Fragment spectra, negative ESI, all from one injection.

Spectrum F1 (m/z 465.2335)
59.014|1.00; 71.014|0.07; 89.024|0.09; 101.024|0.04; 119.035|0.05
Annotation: The ion is C21H37O11-. Collision energy 27.5.
Fragment ions: 59.014 = C2H3O2-; 71.014 = C3H3O2-; 89.024 = C3H5O3-; 101.024 = C4H5O3-; 119.035 = C4H7O4-

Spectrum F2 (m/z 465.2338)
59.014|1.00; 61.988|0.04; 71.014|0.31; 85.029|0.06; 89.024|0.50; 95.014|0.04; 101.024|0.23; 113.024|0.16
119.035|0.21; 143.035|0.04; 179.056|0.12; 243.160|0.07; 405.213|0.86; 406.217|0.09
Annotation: The ion is C21H37O11-. Collision energy 27.5.
Fragment ions: 59.014 = C2H3O2-; 71.014 = C3H3O2-; 85.029 = C4H5O2-; 89.024 = C3H5O3-; 95.014 = C5H3O2-; 101.024 = C4H5O3-; 113.024 = C5H5O3-; 119.035 = C4H7O4-; 143.035 = C6H7O4-; 179.056 = C6H11O6-; 405.213 = C19H33O9- (loss of C2H4O2)

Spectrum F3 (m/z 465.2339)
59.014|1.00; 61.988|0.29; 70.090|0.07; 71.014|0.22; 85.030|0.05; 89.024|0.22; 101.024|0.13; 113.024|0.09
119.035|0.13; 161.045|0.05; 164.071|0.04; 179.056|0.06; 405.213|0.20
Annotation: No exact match. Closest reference: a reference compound, CC(O)C=CC1(O)C(C)C(OC2OC(CO)C(O)C(O)C2O)C(O)CC1(C)C ([M+HCOO]- 451.2185), shifted by +14.0157 (+CH2). Ion C21H37O11-, neutral C20H36O9. Suggests one more CH2 (methylated form or homolog). The scaffold is a hypothesis. Collision energy 27.5.
Fragment ions: 59.014 = C2H3O2-; 71.014 = C3H3O2-; 85.030 = C4H5O2-; 89.024 = C3H5O3-; 101.024 = C4H5O3-; 113.024 = C5H5O3-; 119.035 = C4H7O4-; 161.045 = C6H9O5-; 179.056 = C6H11O6-; 405.213 = C19H33O9- (loss of C2H4O2)

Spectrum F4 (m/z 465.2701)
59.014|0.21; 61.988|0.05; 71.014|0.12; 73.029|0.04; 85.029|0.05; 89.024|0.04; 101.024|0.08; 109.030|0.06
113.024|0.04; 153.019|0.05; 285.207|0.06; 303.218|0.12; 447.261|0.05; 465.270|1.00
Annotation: The ion is C22H41O10-. Collision energy 27.5.
Fragment ions: 59.014 = C2H3O2-; 71.014 = C3H3O2-; 73.029 = C3H5O2-; 85.029 = C4H5O2-; 89.024 = C3H5O3-; 101.024 = C4H5O3-; 109.030 = C6H5O2-; 113.024 = C5H5O3-; 153.019 = C7H5O4-; 447.261 = C22H39O9- (loss of H2O); 465.270 = C22H41O10- (precursor)

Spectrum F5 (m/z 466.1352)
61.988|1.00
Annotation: The ion is best explained as C21H24NO11-. Collision energy 27.5.

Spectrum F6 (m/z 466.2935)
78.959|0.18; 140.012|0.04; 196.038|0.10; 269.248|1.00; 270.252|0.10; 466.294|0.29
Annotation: lysophosphatidylethanolamine; LPE 17:0; C22H46NO7P; [M-H]-. Branching and the place of the chain on the backbone are not determined. Collision energy 27.5.
Fragment ions: 78.959 = O3P-; 140.012 = C2H7NO4P-; 196.038 = C5H11NO5P-; 466.294 = C22H45NO7P- (precursor)

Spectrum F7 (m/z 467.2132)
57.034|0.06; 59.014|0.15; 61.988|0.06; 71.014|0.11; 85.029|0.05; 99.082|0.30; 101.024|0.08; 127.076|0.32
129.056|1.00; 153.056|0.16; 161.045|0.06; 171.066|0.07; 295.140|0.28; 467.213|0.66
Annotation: Likely formula C20H36O12 ([M-H]-, ion C20H35O12-). Collision energy 27.5.
Fragment ions: 57.034 = C3H5O-; 59.014 = C2H3O2-; 71.014 = C3H3O2-; 85.029 = C4H5O2-; 99.082 = C6H11O-; 101.024 = C4H5O3-; 127.076 = C7H11O2-; 129.056 = C6H9O3-; 153.056 = C8H9O3-; 161.045 = C6H9O5-; 171.066 = C8H11O4-; 467.213 = C20H35O12- (precursor)

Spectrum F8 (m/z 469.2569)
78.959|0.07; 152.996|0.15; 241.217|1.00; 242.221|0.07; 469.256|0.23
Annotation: Lipid: LPG 15:0 (C21H43O9P, [M-H]-). The spectrum gives chain length, not branching or attachment site. Collision energy 27.5.
Fragment ions: 78.959 = O3P-; 152.996 = C3H6O5P-; 469.256 = C21H42O9P- (precursor)

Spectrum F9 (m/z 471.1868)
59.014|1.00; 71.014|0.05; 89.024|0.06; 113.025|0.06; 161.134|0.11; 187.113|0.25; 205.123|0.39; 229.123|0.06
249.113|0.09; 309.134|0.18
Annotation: Likely formula C22H32O11 ([M-H]-, ion C22H31O11-). Likely class: Prenol lipids. Collision energy 27.5.
Fragment ions: 59.014 = C2H3O2-; 71.014 = C3H3O2-; 89.024 = C3H5O3-; 113.025 = C5H5O3-; 161.134 = C12H17-; 187.113 = C13H15O-; 205.123 = C13H17O2-; 229.123 = C15H17O2-; 249.113 = C14H17O4-; 309.134 = C16H21O6-

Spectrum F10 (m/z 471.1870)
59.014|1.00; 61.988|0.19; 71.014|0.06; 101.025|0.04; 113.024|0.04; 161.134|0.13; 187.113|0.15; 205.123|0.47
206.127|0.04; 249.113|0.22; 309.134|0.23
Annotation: The ion is C22H31O11-. Collision energy 27.5.
Fragment ions: 59.014 = C2H3O2-; 71.014 = C3H3O2-; 101.025 = C4H5O3-; 113.024 = C5H5O3-; 161.134 = C12H17-; 187.113 = C13H15O-; 205.123 = C13H17O2-

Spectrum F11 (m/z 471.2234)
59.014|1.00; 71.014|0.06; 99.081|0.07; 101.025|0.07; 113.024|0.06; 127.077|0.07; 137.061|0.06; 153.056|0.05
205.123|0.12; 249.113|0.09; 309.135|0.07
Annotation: Ion formula probably C23H35O10-. Collision energy 27.5.
Fragment ions: 59.014 = C2H3O2-; 71.014 = C3H3O2-; 99.081 = C6H11O-; 101.025 = C4H5O3-; 113.024 = C5H5O3-; 127.077 = C7H11O2-; 137.061 = C8H9O2-; 153.056 = C8H9O3-; 205.123 = C13H17O2-; 309.135 = C16H21O6-

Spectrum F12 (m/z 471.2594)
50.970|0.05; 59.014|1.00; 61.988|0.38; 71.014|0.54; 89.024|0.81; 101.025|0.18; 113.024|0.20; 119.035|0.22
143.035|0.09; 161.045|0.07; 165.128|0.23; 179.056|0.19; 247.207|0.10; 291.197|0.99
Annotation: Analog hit: 12:4+3O fatty acyl hexoside | O=C(O)CC1CCC(=O)C1CC=CCCOC1OC(CO)C(O)C(O)C1O | [M-H]- | delta +84.0939 | +C6H12. That gives C24H40O9 ([M-H]-). The scaffold is a hypothesis. Collision energy 27.5.
Fragment ions: 59.014 = C2H3O2-; 71.014 = C3H3O2-; 89.024 = C3H5O3-; 101.025 = C4H5O3-; 113.024 = C5H5O3-; 119.035 = C4H7O4-; 247.207 = C17H27O-; 291.197 = C18H27O3-

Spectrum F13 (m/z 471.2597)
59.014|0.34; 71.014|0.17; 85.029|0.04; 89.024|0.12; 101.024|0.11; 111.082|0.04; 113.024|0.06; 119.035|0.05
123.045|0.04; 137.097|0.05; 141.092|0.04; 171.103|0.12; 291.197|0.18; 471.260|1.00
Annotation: Likely formula C24H40O9 ([M-H]-, ion C24H39O9-). Collision energy 27.5.
Fragment ions: 59.014 = C2H3O2-; 71.014 = C3H3O2-; 85.029 = C4H5O2-; 89.024 = C3H5O3-; 101.024 = C4H5O3-; 111.082 = C7H11O-; 113.024 = C5H5O3-; 119.035 = C4H7O4-; 123.045 = C7H7O2-; 137.097 = C9H13O-; 141.092 = C8H13O2-; 171.103 = C9H15O3-; 291.197 = C18H27O3-; 471.260 = C24H39O9- (precursor)

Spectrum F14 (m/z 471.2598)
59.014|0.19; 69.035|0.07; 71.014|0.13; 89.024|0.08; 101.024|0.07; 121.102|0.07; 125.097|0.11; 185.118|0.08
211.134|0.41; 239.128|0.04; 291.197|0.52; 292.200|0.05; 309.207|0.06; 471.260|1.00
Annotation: Likely formula C24H40O9 ([M-H]-, ion C24H39O9-). Likely class: Fatty Acyls. Collision energy 27.5.
Fragment ions: 59.014 = C2H3O2-; 69.035 = C4H5O-; 71.014 = C3H3O2-; 89.024 = C3H5O3-; 101.024 = C4H5O3-; 121.102 = C9H13-; 125.097 = C8H13O-; 185.118 = C10H17O3-; 211.134 = C12H19O3-; 291.197 = C18H27O3-; 471.260 = C24H39O9- (precursor)

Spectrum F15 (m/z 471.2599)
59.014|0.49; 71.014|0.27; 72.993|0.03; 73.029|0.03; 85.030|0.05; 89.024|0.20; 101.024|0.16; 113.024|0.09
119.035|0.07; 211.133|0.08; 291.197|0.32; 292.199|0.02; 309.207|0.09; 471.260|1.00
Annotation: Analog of 12:4+3O fatty acyl hexoside (O=C(O)CC1CCC(=O)C1CC=CCCOC1OC(CO)C(O)C(O)C1O); mass difference +84.0939, +C6H12. Ion C24H39O9-, neutral C24H40O9. The formula is firmer than the structure. Collision energy 27.5.
Fragment ions: 59.014 = C2H3O2-; 71.014 = C3H3O2-; 73.029 = C3H5O2-; 85.030 = C4H5O2-; 89.024 = C3H5O3-; 101.024 = C4H5O3-; 113.024 = C5H5O3-; 119.035 = C4H7O4-; 291.197 = C18H27O3-; 471.260 = C24H39O9- (precursor)

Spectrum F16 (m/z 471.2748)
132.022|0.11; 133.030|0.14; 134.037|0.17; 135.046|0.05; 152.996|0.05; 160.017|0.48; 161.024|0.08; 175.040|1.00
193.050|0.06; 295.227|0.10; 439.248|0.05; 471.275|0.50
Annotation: Likely formula C28H40O6 ([M-H]-, ion C28H39O6-). Collision energy 27.5.
Possible structures for C28H40O6 [M-H]- (probability): COc1cc(C=CC(=O)OCCCCCC=CCC=CCCCCCCCC(=O)O)ccc1O (in silico): 11%; COc1cc(C=CC(=O)OC(C)CCCC=CCC=CCCCCCCCC(=O)O)ccc1O (in silico): 4%; something else: 85%
Fragment ions: 133.030 = C8H5O2-; 134.037 = C8H6O2-•; 135.046 = C8H7O2-; 161.024 = C9H5O3-; 175.040 = C10H7O3-; 193.050 = C10H9O4-; 471.275 = C28H39O6- (precursor)

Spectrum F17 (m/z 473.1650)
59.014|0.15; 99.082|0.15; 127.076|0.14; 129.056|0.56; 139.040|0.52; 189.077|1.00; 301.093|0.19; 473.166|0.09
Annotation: Likely formula C21H30O12 ([M-H]-, ion C21H29O12-). Collision energy 27.5.
Fragment ions: 59.014 = C2H3O2-; 99.082 = C6H11O-; 127.076 = C7H11O2-; 129.056 = C6H9O3-; 139.040 = C7H7O3-; 189.077 = C8H13O5-; 473.166 = C21H29O12- (precursor)

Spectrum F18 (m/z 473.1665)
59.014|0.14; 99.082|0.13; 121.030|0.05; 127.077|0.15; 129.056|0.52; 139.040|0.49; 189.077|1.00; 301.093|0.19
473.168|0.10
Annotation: Likely formula C21H30O12 ([M-H]-, ion C21H29O12-). Collision energy 27.5.
Fragment ions: 59.014 = C2H3O2-; 99.082 = C6H11O-; 121.030 = C7H5O2-; 127.077 = C7H11O2-; 129.056 = C6H9O3-; 139.040 = C7H7O3-; 189.077 = C8H13O5-; 301.093 = C13H17O8-; 473.168 = C21H29O12- (precursor)

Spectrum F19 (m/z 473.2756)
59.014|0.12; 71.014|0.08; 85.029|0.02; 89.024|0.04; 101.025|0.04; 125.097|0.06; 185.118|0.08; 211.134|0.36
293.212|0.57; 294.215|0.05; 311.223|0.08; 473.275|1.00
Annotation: Likely formula C24H42O9 ([M-H]-, ion C24H41O9-). Collision energy 27.5.
Fragment ions: 59.014 = C2H3O2-; 71.014 = C3H3O2-; 85.029 = C4H5O2-; 89.024 = C3H5O3-; 101.025 = C4H5O3-; 125.097 = C8H13O-; 185.118 = C10H17O3-; 211.134 = C12H19O3-; 293.212 = C18H29O3-; 473.275 = C24H41O9- (precursor)

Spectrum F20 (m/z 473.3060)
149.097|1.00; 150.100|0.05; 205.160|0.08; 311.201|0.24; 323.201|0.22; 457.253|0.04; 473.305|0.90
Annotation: The ion is C32H41O3-. Collision energy 27.5.
Fragment ions: 149.097 = C10H13O-; 205.160 = C14H21O-; 473.305 = C32H41O3- (precursor)

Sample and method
Study organism: Bletilla striata
MS platform: Q Exactive
Study: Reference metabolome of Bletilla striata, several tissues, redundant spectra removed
